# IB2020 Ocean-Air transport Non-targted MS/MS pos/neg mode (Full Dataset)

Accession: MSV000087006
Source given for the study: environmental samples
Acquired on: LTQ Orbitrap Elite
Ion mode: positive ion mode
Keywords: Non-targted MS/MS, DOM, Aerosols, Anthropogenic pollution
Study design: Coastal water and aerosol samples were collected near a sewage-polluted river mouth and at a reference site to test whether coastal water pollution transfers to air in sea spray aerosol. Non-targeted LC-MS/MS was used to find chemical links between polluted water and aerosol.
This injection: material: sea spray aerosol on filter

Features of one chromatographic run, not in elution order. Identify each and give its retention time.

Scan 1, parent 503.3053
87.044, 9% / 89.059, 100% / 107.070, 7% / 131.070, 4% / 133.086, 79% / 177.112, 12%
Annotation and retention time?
Level 2: undecaethylene glycol | C22H46O12 | [M+H]+ | OCCOCCOCCOCCOCCOCCOCCOCCOCCOCCOCCO A positional isomer or stereoisomer could give the same spectrum. Retention 3.9 min.

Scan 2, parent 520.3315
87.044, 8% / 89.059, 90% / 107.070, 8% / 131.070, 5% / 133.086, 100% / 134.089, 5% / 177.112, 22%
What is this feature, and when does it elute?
Peaks explained: 133.086 C6H13O3+, 89.059 C4H9O2+. Level 2: undecaethylene glycol | C22H46O12 | [M+NH4]+ | O(CCOCCOCCOCCO)CCOCCOCCOCCOCCOCCOCCO. Retention 3.8 min.

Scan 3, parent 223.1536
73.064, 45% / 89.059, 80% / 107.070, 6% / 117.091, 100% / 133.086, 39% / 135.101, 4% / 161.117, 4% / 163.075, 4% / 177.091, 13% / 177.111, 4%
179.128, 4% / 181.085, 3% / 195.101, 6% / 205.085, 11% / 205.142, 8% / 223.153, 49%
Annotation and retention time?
Ion formula C10H23O5+; adduct and structure open. Likely class: Organooxygen compounds. Retention 3.2 min.

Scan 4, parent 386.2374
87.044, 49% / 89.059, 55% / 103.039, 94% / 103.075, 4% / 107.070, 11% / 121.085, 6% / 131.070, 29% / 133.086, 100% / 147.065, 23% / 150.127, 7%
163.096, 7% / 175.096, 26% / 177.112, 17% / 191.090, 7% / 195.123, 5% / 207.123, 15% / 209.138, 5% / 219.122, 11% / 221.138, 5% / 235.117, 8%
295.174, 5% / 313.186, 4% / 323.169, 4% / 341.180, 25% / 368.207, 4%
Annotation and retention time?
Likely formula C16H32O9 ([M+NH4]+, ion C16H36NO9+). Retention 3.0 min.
Candidates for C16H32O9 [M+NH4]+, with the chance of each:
- 0.14 CCOC(=O)COCCOCCOCCOCCOCCOCCO
- 0.86 not listed

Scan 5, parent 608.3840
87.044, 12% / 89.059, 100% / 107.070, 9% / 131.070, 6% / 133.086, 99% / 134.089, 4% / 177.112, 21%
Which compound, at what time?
Peaks explained: 177.112 C8H17O4+, 133.086 C6H13O3+, 89.059 C4H9O2+, 87.044 C4H7O2+. Tentative: HO-PEG13-OH (C26H54O14, [M+NH4]+), C(COCCOCCOCCOCCOCCOCCO)OCCOCCOCCOCCOCCOCCO, or a close isomer. Retention 4.1 min.

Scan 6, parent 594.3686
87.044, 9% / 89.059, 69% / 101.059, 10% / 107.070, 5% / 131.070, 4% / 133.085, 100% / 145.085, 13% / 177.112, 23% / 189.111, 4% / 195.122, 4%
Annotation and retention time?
Likely formula C25H52O14 ([M+NH4]+, ion C25H56NO14+). Retention 3.8 min.
Candidates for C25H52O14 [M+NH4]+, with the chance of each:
- 0.07 OCCOCCOCCOCCOCCOCCOCC(O)COCCOCCOCCOCCOCCO (in silico)
- 0.05 OCCOCCOCCOCCOCCOCCOCCOCCOCCOCCOCCOCC(O)CO (in silico)
- 0.04 COC(O)COCCOCCOCCOCCOCCOCCOCCOCCOCCOCCOCCO
- 0.03 OCCOCCOCCOCCOCCOCCOCCOCC(O)COCCOCCOCCOCCO (in silico)
- 0.81 not listed

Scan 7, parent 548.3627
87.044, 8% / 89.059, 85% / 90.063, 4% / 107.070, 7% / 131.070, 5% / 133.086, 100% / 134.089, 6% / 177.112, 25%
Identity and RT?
Likely formula C24H50O12 ([M+NH4]+, ion C24H54NO12+). Likely class: Organooxygen compounds. Retention 3.8 min.
Candidates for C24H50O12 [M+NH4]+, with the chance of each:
- 0.13 CCOCCOCCOCCOCCOCCOCCOCCOCCOCCOCCOCCO (in silico)
- 0.87 not listed

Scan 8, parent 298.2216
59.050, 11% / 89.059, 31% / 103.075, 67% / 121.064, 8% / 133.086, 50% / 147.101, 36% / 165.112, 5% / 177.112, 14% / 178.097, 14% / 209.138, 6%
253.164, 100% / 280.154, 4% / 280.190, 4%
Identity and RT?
Fragment formulas: 253.164 C11H25O6+, 147.101 C7H15O3+, 133.086 C6H13O3+, 103.075 C5H11O2+. Likely formula C13H28O6 ([M+NH4]+, ion C13H32NO6+). Retention 2.9 min.

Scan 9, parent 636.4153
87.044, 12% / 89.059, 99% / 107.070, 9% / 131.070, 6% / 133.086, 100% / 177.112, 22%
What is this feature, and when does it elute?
Peaks explained: 177.112 C8H17O4+, 133.086 C6H13O3+, 89.059 C4H9O2+. Likely formula C28H58O14 ([M+NH4]+, ion C28H62NO14+). Retention 4.2 min.
Candidates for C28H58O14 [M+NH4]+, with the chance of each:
- 0.19 CCOCCOCCOCCOCCOCCOCCOCCOCCOCCOCCOCCOCCOCCO
- 0.13 OCCOCCOCCOCCOCCOCCOCCCCOCCOCCOCCOCCOCCOCCO (in silico)
- 0.68 not listed

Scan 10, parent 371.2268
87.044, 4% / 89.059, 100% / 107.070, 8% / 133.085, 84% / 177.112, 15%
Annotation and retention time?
Assigned ions: 133.085 C6H13O3+, 89.059 C4H9O2+. Ion formula C16H35O9+; adduct and structure open. Retention 3.1 min.

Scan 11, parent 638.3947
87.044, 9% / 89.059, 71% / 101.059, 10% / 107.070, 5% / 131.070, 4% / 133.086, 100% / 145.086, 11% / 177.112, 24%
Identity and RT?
Likely formula C27H56O15 ([M+NH4]+, ion C27H60NO15+). Retention 3.9 min.
Candidates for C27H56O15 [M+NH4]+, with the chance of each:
- 0.11 OCCOCCOCCOCCOCCOCCOCCOCCOCCOCCOCCOCOCCOCCO
- 0.10 OCCOCCOCCOCCOCCOCCOCC(O)COCCOCCOCCOCCOCCOCCO (in silico)
- 0.79 not listed

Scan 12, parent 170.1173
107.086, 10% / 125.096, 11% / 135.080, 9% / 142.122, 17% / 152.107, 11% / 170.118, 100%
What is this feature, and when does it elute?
Fragments: 152.107 C9H14NO+, 142.122 C8H16NO+. Ion formula C9H16NO2+; adduct and structure open. Retention 3.5 min.

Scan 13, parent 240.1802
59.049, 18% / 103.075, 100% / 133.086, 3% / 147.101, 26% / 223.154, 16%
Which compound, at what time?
Fragments: 223.154 C10H23O5+, 147.101 C7H15O3+, 103.075 C5H11O2+, 59.049 C3H7O+. C10H22O5, seen as [M+NH4]+; assigned to Tetraglyme, COCCOCCOCCOCCOC. Retention 3.4 min.
Candidates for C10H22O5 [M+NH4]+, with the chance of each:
- 0.98 Tetraglyme, COCCOCCOCCOCCOC
- 0.02 not listed

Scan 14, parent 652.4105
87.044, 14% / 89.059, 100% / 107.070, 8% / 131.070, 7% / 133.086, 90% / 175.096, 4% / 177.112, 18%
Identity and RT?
Tentative: HO-PEG14-OH (C28H58O15, [M+NH4]+), OCCOCCOCCOCCOCCOCCOCCOCCOCCOCCOCCOCCOCCOCCO, or a close isomer. Retention 4.3 min.

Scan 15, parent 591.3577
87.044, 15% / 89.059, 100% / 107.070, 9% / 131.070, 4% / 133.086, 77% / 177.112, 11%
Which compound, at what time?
[M+H]+ of HO-PEG13-OH (C26H54O14); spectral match. OCCOCCOCCOCCOCCOCCOCCOCCOCCOCCOCCOCCOCCO. Retention 4.2 min.

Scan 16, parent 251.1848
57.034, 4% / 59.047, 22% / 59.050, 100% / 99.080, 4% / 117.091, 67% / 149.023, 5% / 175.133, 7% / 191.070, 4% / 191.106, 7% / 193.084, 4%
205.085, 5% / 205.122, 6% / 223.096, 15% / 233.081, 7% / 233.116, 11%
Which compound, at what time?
Likely formula C12H26O5 ([M+H]+, ion C12H27O5+). Retention 4.2 min.
Candidates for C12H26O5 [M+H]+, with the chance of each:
- 0.20 Tetrapropylene glycol, CC(O)COC(C)COC(C)COC(C)CO
- 0.05 CC(O)COCC(C)OC(C)COCC(C)O
- 0.04 CC(O)COC(C)COCC(C)OCC(C)O
- 0.04 1-[2-[2-(2-hydroxypropoxy)propoxy]propoxy]propan-2-ol, CC(O)COCC(C)OCC(C)OCC(C)O
- 0.67 not listed

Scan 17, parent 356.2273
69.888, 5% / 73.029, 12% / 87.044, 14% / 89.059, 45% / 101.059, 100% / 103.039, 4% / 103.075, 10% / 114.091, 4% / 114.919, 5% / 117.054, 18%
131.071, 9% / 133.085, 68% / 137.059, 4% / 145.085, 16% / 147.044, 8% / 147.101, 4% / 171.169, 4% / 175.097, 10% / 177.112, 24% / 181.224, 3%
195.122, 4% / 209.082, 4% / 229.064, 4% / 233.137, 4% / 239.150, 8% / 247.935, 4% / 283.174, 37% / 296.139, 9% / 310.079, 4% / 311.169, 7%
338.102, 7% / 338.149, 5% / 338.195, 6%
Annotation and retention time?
Fragments: 133.085 C6H13O3+, 101.059 C5H9O2+, 89.059 C4H9O2+. Likely formula C15H30O8 ([M+NH4]+, ion C15H34NO8+). Likely class: Organooxygen compounds. Retention 3.3 min.
Candidates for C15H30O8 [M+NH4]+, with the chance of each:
- 0.12 OCCOCCOCCOCCOCCOCCOCC1CO1
- 0.06 O=CCCOCCOCCOCCOCCOCCOCCO (in silico)
- 0.04 CC(=O)COCCOCCOCCOCCOCCOCCO (in silico)
- 0.78 not listed

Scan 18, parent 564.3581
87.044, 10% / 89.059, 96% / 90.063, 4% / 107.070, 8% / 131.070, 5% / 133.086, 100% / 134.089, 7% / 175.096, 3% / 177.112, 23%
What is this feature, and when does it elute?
Peaks explained: 177.112 C8H17O4+, 175.096 C8H15O4+, 133.086 C6H13O3+, 131.070 C6H11O3+, 89.059 C4H9O2+, 87.044 C4H7O2+. [M+NH4]+ of C24H50O13. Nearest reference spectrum dodecaethylene glycol, OCCOCCOCCOCCOCCOCCOCCOCCOCCOCCOCCOCCO; the fit is partial, so an isomer is as likely. Retention 4.0 min.
